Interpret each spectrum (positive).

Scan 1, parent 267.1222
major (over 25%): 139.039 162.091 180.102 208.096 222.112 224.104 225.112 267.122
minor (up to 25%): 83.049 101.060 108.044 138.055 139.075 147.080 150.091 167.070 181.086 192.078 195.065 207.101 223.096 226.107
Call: Likely formula C14H18O5 ([M+H]+, ion C14H19O5+). Retention 3.9 min.
Assigned peaks: m/z 267.122 C14H19O5+ (precursor); m/z 225.112 C12H17O4+ (C2H2O lost); m/z 224.104 C12H16O4+•; m/z 223.096 C12H15O4+ (C2H4O lost); m/z 207.101 C12H15O3+ (C2H4O2 lost); m/z 195.065 C10H11O4+ (C4H8O lost); m/z 192.078 C11H12O3+•; m/z 181.086 C10H13O3+ (C4H6O2 lost); m/z 167.070 C9H11O3+; m/z 147.080 C10H11O+; m/z 139.075 C8H11O2+; m/z 139.039 C7H7O3+; m/z 101.060 C5H9O2+; m/z 83.049 C5H7O+

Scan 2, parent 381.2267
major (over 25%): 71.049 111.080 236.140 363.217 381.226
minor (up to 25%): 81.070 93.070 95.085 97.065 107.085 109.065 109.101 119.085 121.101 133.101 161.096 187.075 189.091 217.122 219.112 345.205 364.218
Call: Tentative composition C21H33O6+. Retention 3.9 min.
Assigned peaks: m/z 381.226 C21H33O6+ (precursor); m/z 363.217 C21H31O5+ (H2O lost); m/z 345.205 C21H29O4+ (2 H2O lost); m/z 236.140 C14H20O3+•; m/z 217.122 C14H17O2+; m/z 189.091 C12H13O2+; m/z 187.075 C12H11O2+; m/z 161.096 C11H13O+; m/z 133.101 C10H13+; m/z 119.085 C9H11+; m/z 111.080 C7H11O+; m/z 109.101 C8H13+; m/z 109.065 C7H9O+; m/z 107.085 C8H11+; m/z 97.065 C6H9O+; m/z 95.085 C7H11+; m/z 93.070 C7H9+; m/z 81.070 C6H9+; m/z 71.049 C4H7O+

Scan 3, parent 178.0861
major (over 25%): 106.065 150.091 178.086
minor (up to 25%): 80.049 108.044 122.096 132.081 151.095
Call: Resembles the [M+H]+ spectrum of 6-Amino-2H-chromen-2-one (Nc1ccc2oc(=O)ccc2c1, m/z 162.0550); the precursor differs by +CH4. 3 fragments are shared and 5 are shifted. Likely C10H11NO2, observed as [M+H]+. The link is tentative. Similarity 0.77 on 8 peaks. Retention 4.1 min.
Assigned peaks: m/z 178.086 C10H12NO2+ (precursor); m/z 150.091 C9H12NO+ (CO lost); m/z 132.081 C9H10N+ (CH2O2 lost); m/z 122.096 C8H12N+ (C2O2 lost); m/z 106.065 C7H8N+ (C3H4O2 lost)

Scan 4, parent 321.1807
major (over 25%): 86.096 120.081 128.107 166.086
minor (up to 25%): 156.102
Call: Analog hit: Valylphenylalanine | CC(C)C(N)C(=O)NC(Cc1ccccc1)C(=O)O | [M+H]+ | delta +56.0262 | +C3H4O. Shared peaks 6, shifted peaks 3. So [M+H]+ of C17H24N2O4. Treat the relationship as a lead only. Retention 4.2 min.
Assigned peaks: m/z 166.086 C9H12NO2+; m/z 128.107 C7H14NO+; m/z 120.081 C8H10N+

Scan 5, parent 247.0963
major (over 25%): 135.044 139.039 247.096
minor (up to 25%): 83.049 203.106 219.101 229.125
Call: The ion is C14H15O4+. Retention 4.2 min.
Assigned peaks: m/z 247.096 C14H15O4+ (precursor); m/z 219.101 C13H15O3+ (CO lost); m/z 203.106 C13H15O2+ (CO2 lost); m/z 139.039 C7H7O3+; m/z 135.044 C8H7O2+; m/z 83.049 C5H7O+
Possible structures (probability): 7% COc1cc(-c2c(C)cccc2O)oc(=O)c1C as [M+H]+ (in silico); 6% Infectopyrone, COc1cc(C(C)=CC(C)=CC(=O)O)oc(=O)c1C as [M+H-H2O]+; 3% COc1cc(=O)oc(C=CC=CC=CC=O)c1C as [M+H]+ (in silico); 84% none of these

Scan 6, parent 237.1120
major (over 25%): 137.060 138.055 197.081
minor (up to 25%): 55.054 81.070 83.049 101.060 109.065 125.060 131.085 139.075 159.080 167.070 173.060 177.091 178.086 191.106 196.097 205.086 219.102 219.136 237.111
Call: The ion is C13H17O4+. Retention 4.2 min.
Assigned peaks: m/z 237.111 C13H17O4+ (precursor); m/z 219.102 C13H15O3+ (H2O lost); m/z 205.086 C12H13O3+ (CH4O lost); m/z 197.081 C10H13O4+ (C3H4 lost); m/z 191.106 C12H15O2+ (CH2O2 lost); m/z 177.091 C11H13O2+ (C2H4O2 lost); m/z 173.060 C11H9O2+ (C2H8O2 lost); m/z 167.070 C9H11O3+ (C4H6O lost); m/z 159.080 C11H11O+ (C2H6O3 lost); m/z 139.075 C8H11O2+ (C5H6O2 lost); m/z 137.060 C8H9O2+; m/z 131.085 C10H11+; m/z 125.060 C7H9O2+; m/z 109.065 C7H9O+; m/z 101.060 C5H9O2+; m/z 83.049 C5H7O+; m/z 81.070 C6H9+; m/z 55.054 C4H7+

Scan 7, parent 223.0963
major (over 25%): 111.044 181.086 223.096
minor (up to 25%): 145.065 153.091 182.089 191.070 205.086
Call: The ion is C12H15O4+. Retention 4.0 min.
Assigned peaks: m/z 223.096 C12H15O4+ (precursor); m/z 205.086 C12H13O3+ (H2O lost); m/z 191.070 C11H11O3+ (CH4O lost); m/z 181.086 C10H13O3+ (C2H2O lost); m/z 153.091 C9H13O2+ (C3H2O2 lost); m/z 145.065 C10H9O+ (C2H6O3 lost); m/z 111.044 C6H7O2+

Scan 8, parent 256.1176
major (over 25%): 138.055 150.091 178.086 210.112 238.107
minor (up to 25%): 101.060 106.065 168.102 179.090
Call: Likely formula C12H17NO5 ([M+H]+, ion C12H18NO5+). Retention 4.1 min.
Assigned peaks: m/z 238.107 C12H16NO4+ (H2O lost); m/z 210.112 C11H16NO3+ (CH2O2 lost); m/z 178.086 C10H12NO2+ (C2H6O3 lost); m/z 168.102 C9H14NO2+ (C3H4O3 lost); m/z 150.091 C9H12NO+; m/z 138.055 C7H8NO2+; m/z 106.065 C7H8N+; m/z 101.060 C5H9O2+

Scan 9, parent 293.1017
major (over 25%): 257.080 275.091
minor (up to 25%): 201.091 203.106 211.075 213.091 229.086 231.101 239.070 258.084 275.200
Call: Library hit: Altenuene; C15H16O6; [M+H]+; COc1cc(O)c2c(c1)C1=CC(O)C(O)CC1(C)OC2=O. Retention 3.9 min.
Assigned peaks: m/z 275.091 C15H15O5+ (H2O lost); m/z 257.080 C15H13O4+ (2 H2O lost); m/z 239.070 C15H11O3+ (3 H2O lost); m/z 231.101 C14H15O3+ (CH2O3 lost); m/z 229.086 C14H13O3+ (CH2O2 + H2O lost); m/z 213.091 C14H13O2+ (CH4O4 lost); m/z 211.075 C14H11O2+ (CH6O4 lost); m/z 203.106 C13H15O2+ (C2H2O4 lost); m/z 201.091 C13H13O2+ (C2H4O4 lost)

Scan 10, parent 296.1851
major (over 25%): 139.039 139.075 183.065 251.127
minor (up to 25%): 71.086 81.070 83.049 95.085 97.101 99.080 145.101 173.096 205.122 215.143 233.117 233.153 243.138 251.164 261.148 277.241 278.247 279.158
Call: Likely formula C16H22O4 ([M+NH4]+, ion C16H26NO4+). Retention 4.3 min.
Assigned peaks: m/z 279.158 C16H23O4+ (NH3 lost); m/z 261.148 C16H21O3+ (H2O + NH3 lost); m/z 251.164 C15H23O3+ (CH3NO lost); m/z 251.127 C14H19O4+ (C2H7N lost); m/z 243.138 C16H19O2+ (2 H2O + NH3 lost); m/z 233.153 C15H21O2+ (CH5NO2 lost); m/z 233.117 C14H17O3+ (C2H9NO lost); m/z 215.143 C15H19O+ (CH7NO3 lost); m/z 205.122 C13H17O2+ (C3H9NO2 lost); m/z 183.065 C9H11O4+; m/z 145.101 C11H13+; m/z 139.075 C8H11O2+; m/z 139.039 C7H7O3+; m/z 99.080 C6H11O+; m/z 97.101 C7H13+; m/z 95.085 C7H11+; m/z 83.049 C5H7O+; m/z 81.070 C6H9+; m/z 71.086 C5H11+

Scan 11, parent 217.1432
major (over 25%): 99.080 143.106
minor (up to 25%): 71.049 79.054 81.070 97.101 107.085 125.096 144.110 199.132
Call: The ion is C11H21O4+. Retention 3.9 min.
Assigned peaks: m/z 199.132 C11H19O3+ (H2O lost); m/z 143.106 C8H15O2+ (C3H6O2 lost); m/z 125.096 C8H13O+ (C3H8O3 lost); m/z 107.085 C8H11+; m/z 99.080 C6H11O+; m/z 97.101 C7H13+; m/z 81.070 C6H9+; m/z 79.054 C6H7+; m/z 71.049 C4H7O+

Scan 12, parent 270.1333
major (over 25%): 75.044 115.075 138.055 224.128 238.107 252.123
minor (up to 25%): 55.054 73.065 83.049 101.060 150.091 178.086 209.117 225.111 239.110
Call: Likely formula C13H19NO5 ([M+H]+, ion C13H20NO5+). Retention 4.1 min.
Assigned peaks: m/z 252.123 C13H18NO4+ (H2O lost); m/z 238.107 C12H16NO4+ (CH4O lost); m/z 225.111 C12H17O4+ (CH3NO lost); m/z 224.128 C12H18NO3+ (CH2O2 lost); m/z 209.117 C12H17O3+ (CH3NO2 lost); m/z 178.086 C10H12NO2+ (C3H8O3 lost); m/z 150.091 C9H12NO+; m/z 138.055 C7H8NO2+; m/z 115.075 C6H11O2+; m/z 101.060 C5H9O2+; m/z 83.049 C5H7O+; m/z 75.044 C3H7O2+; m/z 73.065 C4H9O+; m/z 55.054 C4H7+

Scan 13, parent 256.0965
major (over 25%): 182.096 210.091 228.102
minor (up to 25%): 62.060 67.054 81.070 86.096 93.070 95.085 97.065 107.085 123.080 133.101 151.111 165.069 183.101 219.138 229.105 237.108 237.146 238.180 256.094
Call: The ion is C15H14NO3+. Retention 3.9 min.
Assigned peaks: m/z 256.094 C15H14NO3+ (precursor); m/z 228.102 C14H14NO2+ (CO lost); m/z 210.091 C14H12NO+ (CH2O2 lost); m/z 182.096 C13H12N+ (C2H2O3 lost); m/z 165.069 C13H9+ (C2H5NO3 lost); m/z 97.065 C6H9O+; m/z 93.070 C7H9+; m/z 81.070 C6H9+; m/z 67.054 C5H7+

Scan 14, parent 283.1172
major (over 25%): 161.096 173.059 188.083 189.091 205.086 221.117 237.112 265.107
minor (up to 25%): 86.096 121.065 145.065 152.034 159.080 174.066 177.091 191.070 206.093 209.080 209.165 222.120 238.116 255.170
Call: Likely formula C14H18O6 ([M+H]+, ion C14H19O6+). Retention 4.2 min.
Assigned peaks: m/z 265.107 C14H17O5+ (H2O lost); m/z 237.112 C13H17O4+ (CH2O2 lost); m/z 221.117 C13H17O3+ (CH2O3 lost); m/z 209.080 C11H13O4+ (C3H6O2 lost); m/z 206.093 C12H14O3+•; m/z 205.086 C12H13O3+ (C2H6O3 lost); m/z 191.070 C11H11O3+ (C3H8O3 lost); m/z 189.091 C12H13O2+ (C2H6O4 lost); m/z 188.083 C12H12O2+•; m/z 177.091 C11H13O2+; m/z 173.059 C11H9O2+; m/z 161.096 C11H13O+; m/z 159.080 C11H11O+; m/z 145.065 C10H9O+; m/z 121.065 C8H9O+

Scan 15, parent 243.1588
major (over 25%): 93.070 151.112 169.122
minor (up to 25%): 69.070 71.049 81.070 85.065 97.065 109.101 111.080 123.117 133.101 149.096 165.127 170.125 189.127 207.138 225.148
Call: Likely formula C13H22O4 ([M+H]+, ion C13H23O4+). Retention 4.1 min.
Assigned peaks: m/z 225.148 C13H21O3+ (H2O lost); m/z 207.138 C13H19O2+ (2 H2O lost); m/z 189.127 C13H17O+ (3 H2O lost); m/z 169.122 C10H17O2+ (C3H6O2 lost); m/z 165.127 C11H17O+ (C2H6O3 lost); m/z 151.112 C10H15O+ (C3H8O3 lost); m/z 149.096 C10H13O+ (C3H10O3 lost); m/z 133.101 C10H13+; m/z 123.117 C9H15+; m/z 111.080 C7H11O+; m/z 109.101 C8H13+; m/z 97.065 C6H9O+; m/z 93.070 C7H9+; m/z 85.065 C5H9O+; m/z 81.070 C6H9+; m/z 71.049 C4H7O+; m/z 69.070 C5H9+

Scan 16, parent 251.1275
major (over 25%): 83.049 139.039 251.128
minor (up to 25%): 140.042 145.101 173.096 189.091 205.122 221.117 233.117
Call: Likely formula C14H18O4 ([M+H]+, ion C14H19O4+). Retention 4.2 min.
Assigned peaks: m/z 251.128 C14H19O4+ (precursor); m/z 233.117 C14H17O3+ (H2O lost); m/z 221.117 C13H17O3+ (CH2O lost); m/z 205.122 C13H17O2+ (CH2O2 lost); m/z 189.091 C12H13O2+ (C2H6O2 lost); m/z 173.096 C12H13O+ (C2H6O3 lost); m/z 145.101 C11H13+; m/z 139.039 C7H7O3+; m/z 83.049 C5H7O+

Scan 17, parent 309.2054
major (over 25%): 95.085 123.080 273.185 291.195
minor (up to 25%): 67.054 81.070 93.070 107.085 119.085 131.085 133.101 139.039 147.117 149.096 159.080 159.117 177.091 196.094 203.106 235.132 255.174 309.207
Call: The ion is C18H29O4+. Retention 4.1 min.
Assigned peaks: m/z 309.207 C18H29O4+ (precursor); m/z 291.195 C18H27O3+ (H2O lost); m/z 273.185 C18H25O2+ (2 H2O lost); m/z 255.174 C18H23O+ (3 H2O lost); m/z 235.132 C14H19O3+ (C4H10O lost); m/z 177.091 C11H13O2+; m/z 159.117 C12H15+; m/z 159.080 C11H11O+; m/z 149.096 C10H13O+; m/z 147.117 C11H15+; m/z 139.039 C7H7O3+; m/z 133.101 C10H13+; m/z 131.085 C10H11+; m/z 123.080 C8H11O+; m/z 119.085 C9H11+; m/z 107.085 C8H11+; m/z 95.085 C7H11+; m/z 93.070 C7H9+; m/z 81.070 C6H9+; m/z 67.054 C5H7+

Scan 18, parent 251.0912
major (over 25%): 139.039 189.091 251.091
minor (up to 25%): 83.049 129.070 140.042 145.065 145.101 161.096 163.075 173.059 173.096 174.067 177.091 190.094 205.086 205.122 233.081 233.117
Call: Likely formula C13H14O5 ([M+H]+, ion C13H15O5+). Retention 4.1 min.
Assigned peaks: m/z 251.091 C13H15O5+ (precursor); m/z 233.081 C13H13O4+ (H2O lost); m/z 205.086 C12H13O3+ (CH2O2 lost); m/z 189.091 C12H13O2+ (CH2O3 lost); m/z 177.091 C11H13O2+ (C2H2O3 lost); m/z 173.096 C12H13O+ (CH2O4 lost); m/z 173.059 C11H9O2+ (C2H6O3 lost); m/z 163.075 C10H11O2+ (C3H4O3 lost); m/z 161.096 C11H13O+ (C2H2O4 lost); m/z 145.101 C11H13+; m/z 145.065 C10H9O+; m/z 139.039 C7H7O3+; m/z 129.070 C10H9+; m/z 83.049 C5H7O+

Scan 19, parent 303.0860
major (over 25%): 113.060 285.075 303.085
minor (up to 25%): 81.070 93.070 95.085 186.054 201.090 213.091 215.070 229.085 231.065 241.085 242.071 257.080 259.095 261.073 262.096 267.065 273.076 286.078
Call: Likely formula C16H14O6 ([M+H]+, ion C16H15O6+). Retention 4.1 min.
Assigned peaks: m/z 303.085 C16H15O6+ (precursor); m/z 285.075 C16H13O5+ (H2O lost); m/z 273.076 C15H13O5+ (CH2O lost); m/z 267.065 C16H11O4+ (2 H2O lost); m/z 257.080 C15H13O4+ (CH2O2 lost); m/z 241.085 C15H13O3+ (CH2O3 lost); m/z 231.065 C13H11O4+ (C3H4O2 lost); m/z 229.085 C14H13O3+ (C2H2O3 lost); m/z 215.070 C13H11O3+ (C3H4O3 lost); m/z 213.091 C14H13O2+ (C2H2O4 lost); m/z 201.090 C13H13O2+; m/z 113.060 C6H9O2+; m/z 93.070 C7H9+; m/z 81.070 C6H9+

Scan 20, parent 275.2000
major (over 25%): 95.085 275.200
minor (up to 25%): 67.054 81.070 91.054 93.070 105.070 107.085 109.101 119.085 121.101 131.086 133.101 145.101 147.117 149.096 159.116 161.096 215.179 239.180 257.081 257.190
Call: The ion is C18H27O2+. Retention 4.2 min.
Assigned peaks: m/z 275.200 C18H27O2+ (precursor); m/z 257.190 C18H25O+ (H2O lost); m/z 239.180 C18H23+ (2 H2O lost); m/z 215.179 C16H23+ (C2H4O2 lost); m/z 161.096 C11H13O+; m/z 159.116 C12H15+; m/z 149.096 C10H13O+; m/z 147.117 C11H15+; m/z 145.101 C11H13+; m/z 133.101 C10H13+; m/z 131.086 C10H11+; m/z 119.085 C9H11+; m/z 109.101 C8H13+; m/z 107.085 C8H11+; m/z 105.070 C8H9+; m/z 95.085 C7H11+; m/z 93.070 C7H9+; m/z 91.054 C7H7+; m/z 81.070 C6H9+; m/z 67.054 C5H7+

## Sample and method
Species: Alternaria
Instrument: Q Exactive
Method: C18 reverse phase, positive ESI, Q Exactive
Extract: ethyl acetate
Material: fungal culture extract
Time: 3 weeks
Dataset: Chemical and Genetic Fungal Diversity
